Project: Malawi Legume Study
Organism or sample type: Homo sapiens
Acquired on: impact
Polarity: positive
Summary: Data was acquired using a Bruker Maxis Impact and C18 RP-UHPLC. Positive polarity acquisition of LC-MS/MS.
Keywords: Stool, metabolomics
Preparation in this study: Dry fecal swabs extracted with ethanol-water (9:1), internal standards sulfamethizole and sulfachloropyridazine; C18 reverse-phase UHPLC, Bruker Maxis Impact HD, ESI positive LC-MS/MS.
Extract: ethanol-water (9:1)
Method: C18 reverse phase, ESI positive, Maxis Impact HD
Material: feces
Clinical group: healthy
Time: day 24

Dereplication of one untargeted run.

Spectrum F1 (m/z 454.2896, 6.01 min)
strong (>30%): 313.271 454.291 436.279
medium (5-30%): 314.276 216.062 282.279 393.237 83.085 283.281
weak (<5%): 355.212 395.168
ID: Fragment formulas: 436.279 C21H43NO6P+, 313.271 C19H37O3+, 216.062 C5H15NO6P+. Tentative: LPE 16:0 (C21H44NO7P, [M+H]+). (lysophosphatidylethanolamine)

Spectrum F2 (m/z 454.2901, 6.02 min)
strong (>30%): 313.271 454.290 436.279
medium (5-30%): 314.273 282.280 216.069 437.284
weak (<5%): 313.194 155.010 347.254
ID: Neutral losses: H2O (water) to 436.279, C2H8NO4P (phosphoethanolamine) to 313.271. Tentative: LPE 16:0 (C21H44NO7P, [M+H]+). (lysophosphatidylethanolamine)

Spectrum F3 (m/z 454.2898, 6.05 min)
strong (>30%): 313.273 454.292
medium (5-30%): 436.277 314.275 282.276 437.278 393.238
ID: Neutral losses: H2O (water) to 436.277, C2H8NO4P (phosphoethanolamine) to 313.273. Tentative: LPE 16:0 (C21H44NO7P, [M+H]+). Belongs to lysophosphatidylethanolamine.

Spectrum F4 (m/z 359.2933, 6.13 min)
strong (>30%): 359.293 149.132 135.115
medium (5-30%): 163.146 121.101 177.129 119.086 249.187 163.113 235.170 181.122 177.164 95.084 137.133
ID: Main product ions: 163.146 C12H19+, 149.132 C11H17+, 135.115 C10H15+. Ion formula C24H39O2+; adduct and structure open. (p = 1.00)

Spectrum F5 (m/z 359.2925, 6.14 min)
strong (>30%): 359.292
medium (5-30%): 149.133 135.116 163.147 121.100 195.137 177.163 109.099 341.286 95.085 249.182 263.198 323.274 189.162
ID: Peaks explained: 163.147 C12H19+, 149.133 C11H17+, 135.116 C10H15+, 121.100 C9H13+. Ion formula C24H39O2+; adduct and structure open. (p = 1.00)

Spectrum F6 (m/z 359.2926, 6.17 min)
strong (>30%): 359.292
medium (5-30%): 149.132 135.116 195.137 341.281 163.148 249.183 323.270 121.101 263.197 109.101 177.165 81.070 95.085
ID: Fragments: 195.137 C12H19O2+, 149.132 C11H17+, 135.116 C10H15+. Ion formula C24H39O2+; adduct and structure open. Class: Steroids and steroid derivatives. (p = 1.00)

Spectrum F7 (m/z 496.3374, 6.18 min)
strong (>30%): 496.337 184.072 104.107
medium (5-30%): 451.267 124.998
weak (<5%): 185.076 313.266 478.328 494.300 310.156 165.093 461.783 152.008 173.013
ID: Assigned ions: 478.328 C24H49NO6P+, 184.072 C5H15NO4P+, 104.107 C5H14NO+. lysophosphatidylcholine; LPC 16:0; C24H50NO7P; [M+H]+.

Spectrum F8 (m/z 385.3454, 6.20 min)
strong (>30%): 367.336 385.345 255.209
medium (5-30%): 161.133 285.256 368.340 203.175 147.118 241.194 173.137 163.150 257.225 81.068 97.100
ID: Fragment formulas: 367.336 C27H43+, 285.256 C21H33+, 255.209 C19H27+. Ion formula C27H45O+; adduct and structure open. Class: Steroids and steroid derivatives. (p = 1.00).
Ranked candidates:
- CC(C)C(C)C=CCC1CCC2C3CC=C4CC(O)CCC4(C)C3CCC12C as [M+H]+, p=0.23
- Occelasterol, CCC(C)C=CC(C)C1CCC2C3CC=C4CC(O)CCC4(C)C3CCC12C as [M+H]+, p=0.09
- 22R-hydroxycholesterol (LMST01010086), CC(C)CCC(O)C(C)C1CCC2C3CC=C4CC(O)CCC4(C)C3CCC12C as [M+H-H2O]+, p=0.07
- 24,26-Cyclocholesterol, CC1CC1CCC(C)C1CCC2C3CC=C4CC(O)CCC4(C)C3CCC12C as [M+H]+, p=0.05
- none of these, p=0.56

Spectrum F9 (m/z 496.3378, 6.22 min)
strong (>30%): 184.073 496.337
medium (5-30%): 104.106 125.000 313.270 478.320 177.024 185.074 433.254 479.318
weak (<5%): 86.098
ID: Fragments: 313.270 C19H37O3+, 184.073 C5H15NO4P+, 125.000 C2H6O4P+, 104.106 C5H14NO+. Level 3: LPC 16:0 | C24H50NO7P | [M+H]+. Branching and the place of the chain on the backbone are not determined.

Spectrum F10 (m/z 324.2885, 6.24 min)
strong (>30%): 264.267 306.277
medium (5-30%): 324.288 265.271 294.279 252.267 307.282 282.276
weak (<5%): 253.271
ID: Assigned ions: 306.277 C20H36NO+, 264.267 C18H34N+. Ion formula C20H38NO2+; adduct and structure open. Class: Sphingolipids. (p = 1.00)

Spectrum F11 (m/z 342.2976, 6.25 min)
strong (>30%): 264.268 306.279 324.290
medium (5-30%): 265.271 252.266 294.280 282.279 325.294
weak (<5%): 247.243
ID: Peaks explained: 324.290 C20H38NO2+, 306.279 C20H36NO+, 294.280 C19H36NO+, 282.279 C18H36NO+, 264.268 C18H34N+, 252.266 C17H34N+. C20H39NO3, seen as [M+H]+: Cer 18:1;O2/2:0.

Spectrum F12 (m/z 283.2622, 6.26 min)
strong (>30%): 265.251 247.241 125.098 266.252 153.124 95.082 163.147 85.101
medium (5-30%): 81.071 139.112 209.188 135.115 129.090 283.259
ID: Fragments: 265.251 C18H33O+, 247.241 C18H31+, 85.101 C6H13+. Ion formula C18H35O2+; adduct and structure open. (p = 0.99)

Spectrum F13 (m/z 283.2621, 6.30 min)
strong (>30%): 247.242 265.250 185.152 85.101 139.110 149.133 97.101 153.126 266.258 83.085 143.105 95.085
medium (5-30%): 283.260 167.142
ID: Main product ions: 265.250 C18H33O+, 247.242 C18H31+, 185.152 C11H21O2+, 85.101 C6H13+. Ion formula C18H35O2+; adduct and structure open. (p = 1.00)

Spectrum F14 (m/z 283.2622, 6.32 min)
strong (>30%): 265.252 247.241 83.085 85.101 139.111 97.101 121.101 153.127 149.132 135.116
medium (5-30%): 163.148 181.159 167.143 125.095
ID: Peaks explained: 265.252 C18H33O+, 247.241 C18H31+, 85.101 C6H13+, 83.085 C6H11+. Ion formula C18H35O2+; adduct and structure open. (p = 1.00)

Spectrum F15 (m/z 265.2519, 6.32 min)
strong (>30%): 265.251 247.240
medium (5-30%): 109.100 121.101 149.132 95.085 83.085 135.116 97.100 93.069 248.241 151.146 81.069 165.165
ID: Fragments: 247.240 C18H31+, 121.101 C9H13+, 109.100 C8H13+. Ion formula C18H33O+; adduct and structure open. (p = 1.00)

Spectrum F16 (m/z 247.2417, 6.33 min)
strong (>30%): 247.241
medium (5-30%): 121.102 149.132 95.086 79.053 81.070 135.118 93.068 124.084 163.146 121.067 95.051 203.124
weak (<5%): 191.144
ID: Main product ions: 149.132 C11H17+, 121.102 C9H13+, 95.086 C7H11+, 93.068 C7H9+, 81.070 C6H9+, 79.053 C6H7+. Ion formula C18H31+; adduct and structure open. (p = 1.00).
Ranked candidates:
- octadeca-7,9,12-trien-6-ol, CCCCCC=CCC=CC=CC(O)CCCCC as [M+H-H2O]+, p=0.18
- 6S,7R-Epoxy-3Z,9Z-octadecadiene, CCC=CCC1OC1CC=CCCCCCCCC as [M+H-H2O]+, p=0.05
- octadeca-3,6,9,12-tetraene, CCC=CCC=CCC=CCC=CCCCCC as [M+H]+, p=0.05
- none of these, p=0.72

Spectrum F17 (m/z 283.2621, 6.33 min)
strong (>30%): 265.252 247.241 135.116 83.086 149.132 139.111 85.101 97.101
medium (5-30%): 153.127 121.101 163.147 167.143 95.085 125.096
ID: Assigned ions: 265.252 C18H33O+, 247.241 C18H31+. Ion formula C18H35O2+; adduct and structure open. (p = 1.00)

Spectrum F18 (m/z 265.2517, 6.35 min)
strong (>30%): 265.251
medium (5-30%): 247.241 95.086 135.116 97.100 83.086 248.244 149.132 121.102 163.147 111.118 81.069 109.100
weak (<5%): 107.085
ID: Fragment formulas: 247.241 C18H31+, 95.086 C7H11+. Ion formula C18H33O+; adduct and structure open. Class: Fatty Acyls. (p = 1.00)

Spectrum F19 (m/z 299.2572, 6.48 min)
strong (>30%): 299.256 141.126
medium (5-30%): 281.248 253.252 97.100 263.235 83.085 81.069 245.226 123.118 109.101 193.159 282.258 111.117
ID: Fragments: 281.248 C18H33O2+, 141.126 C9H17O+. Ion formula C18H35O3+; adduct and structure open. (p = 1.00)

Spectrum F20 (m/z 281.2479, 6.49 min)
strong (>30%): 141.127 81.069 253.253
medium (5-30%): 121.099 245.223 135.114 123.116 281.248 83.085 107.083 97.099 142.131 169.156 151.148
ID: Main product ions: 253.253 C17H33O+, 245.223 C18H29+, 141.127 C9H17O+, 123.116 C9H15+, 83.085 C6H11+, 81.069 C6H9+. Ion formula C18H33O2+; adduct and structure open. (p = 1.00)

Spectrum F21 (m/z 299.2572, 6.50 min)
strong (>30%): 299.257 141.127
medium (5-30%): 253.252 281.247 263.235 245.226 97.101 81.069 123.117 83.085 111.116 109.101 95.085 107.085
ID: Peaks explained: 281.247 C18H33O2+, 141.127 C9H17O+. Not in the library, but it fragments like FA 18:2 offset by +18.0106 = +H2O. That gives C18H35O3+. Treat the relationship as a lead only.

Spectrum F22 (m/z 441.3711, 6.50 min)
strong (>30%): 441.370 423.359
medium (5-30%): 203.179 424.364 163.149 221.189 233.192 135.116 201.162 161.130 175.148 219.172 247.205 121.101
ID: Main product ions: 423.359 C30H47O+, 221.189 C15H25O+, 203.179 C15H23+, 201.162 C15H21+, 163.149 C12H19+, 135.116 C10H15+. Ion formula C30H49O2+; adduct and structure open. Class: Prenol lipids. (p = 1.00)

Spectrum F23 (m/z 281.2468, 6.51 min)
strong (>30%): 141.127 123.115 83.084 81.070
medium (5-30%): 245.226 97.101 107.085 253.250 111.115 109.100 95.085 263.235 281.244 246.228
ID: Main product ions: 141.127 C9H17O+, 123.115 C9H15+. Ion formula C18H33O2+; adduct and structure open. (p = 1.00)

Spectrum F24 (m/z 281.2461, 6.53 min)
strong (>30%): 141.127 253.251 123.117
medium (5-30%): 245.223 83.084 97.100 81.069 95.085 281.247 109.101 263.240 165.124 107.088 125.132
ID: Main product ions: 253.251 C17H33O+, 141.127 C9H17O+, 123.117 C9H15+, 83.084 C6H11+. Ion formula C18H33O2+; adduct and structure open. (p = 1.00)

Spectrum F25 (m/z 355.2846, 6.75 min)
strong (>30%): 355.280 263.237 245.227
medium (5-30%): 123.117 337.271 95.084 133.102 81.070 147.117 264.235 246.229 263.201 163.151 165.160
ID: Fragments: 263.237 C18H31O+, 245.227 C18H29+, 123.117 C9H15+. [M+H]+ of C21H38O4. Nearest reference: MG 18:2; the fit is partial.

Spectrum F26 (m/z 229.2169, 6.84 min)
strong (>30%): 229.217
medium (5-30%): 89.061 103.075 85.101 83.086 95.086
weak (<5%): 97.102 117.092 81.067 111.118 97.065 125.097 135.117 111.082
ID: Main product ions: 103.075 C5H11O2+, 85.101 C6H13+. Ion C14H29O2+, likely [M+H]+ of C14H28O2; structure open. Class: Fatty Acyls. (p = 0.96).
Ranked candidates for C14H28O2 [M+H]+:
- Ethyl dodecanoate, CCCCCCCCCCCC(=O)OCC, p=0.08
- Myristic acid, CCCCCCCCCCCCCC(=O)O, p=0.07
- none of these, p=0.85

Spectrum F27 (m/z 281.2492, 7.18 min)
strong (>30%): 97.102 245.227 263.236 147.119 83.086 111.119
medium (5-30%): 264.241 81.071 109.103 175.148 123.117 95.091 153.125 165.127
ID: Peaks explained: 263.236 C18H31O+, 245.227 C18H29+, 97.102 C7H13+, 83.086 C6H11+. Ion formula C18H33O2+; adduct and structure open. Class: Fatty Acyls. (p = 1.00)

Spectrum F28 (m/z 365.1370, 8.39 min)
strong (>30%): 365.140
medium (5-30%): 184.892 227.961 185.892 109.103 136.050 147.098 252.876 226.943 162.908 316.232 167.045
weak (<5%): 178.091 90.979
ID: Unknown.

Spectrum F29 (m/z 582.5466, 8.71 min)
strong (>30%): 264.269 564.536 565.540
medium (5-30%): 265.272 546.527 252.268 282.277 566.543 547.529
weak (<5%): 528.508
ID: Peaks explained: 564.536 C36H70NO3+, 264.269 C18H34N+. Ion C36H72NO4+, likely [M+H]+ of C36H71NO4; structure open. Class: Sphingolipids. (p = 1.00)

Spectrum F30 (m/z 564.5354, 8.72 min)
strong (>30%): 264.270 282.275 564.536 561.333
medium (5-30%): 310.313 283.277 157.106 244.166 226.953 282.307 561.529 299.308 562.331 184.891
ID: Cer 18:1;O2/18:1, C36H69NO3, [M+H]+; ceramide by its class-specific fragments. May be an in-source fragment of F29.

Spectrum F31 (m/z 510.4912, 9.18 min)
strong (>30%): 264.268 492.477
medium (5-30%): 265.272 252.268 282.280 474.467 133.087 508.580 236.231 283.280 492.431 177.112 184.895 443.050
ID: Main product ions: 492.477 C32H62NO2+, 474.467 C32H60NO+, 264.268 C18H34N+, 252.268 C17H34N+. Lipid: Cer 18:1;O2/14:0 (C32H63NO3, [M+H]+).

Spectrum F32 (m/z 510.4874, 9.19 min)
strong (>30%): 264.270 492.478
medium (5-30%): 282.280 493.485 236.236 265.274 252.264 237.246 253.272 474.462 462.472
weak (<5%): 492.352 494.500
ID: Assigned ions: 492.478 C32H62NO2+, 474.462 C32H60NO+, 236.236 C16H30N+. [M+H]+ of Cer 18:1;O2/14:0, C32H63NO3 (rule-based lipid annotation).

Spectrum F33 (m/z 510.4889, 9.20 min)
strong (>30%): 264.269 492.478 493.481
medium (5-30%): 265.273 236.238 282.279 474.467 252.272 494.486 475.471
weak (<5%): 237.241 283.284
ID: Fragments: 492.478 C32H62NO2+, 264.269 C18H34N+, 236.238 C16H30N+. Cer 18:1;O2/14:0, C32H63NO3, [M+H]+; ceramide by its class-specific fragments.
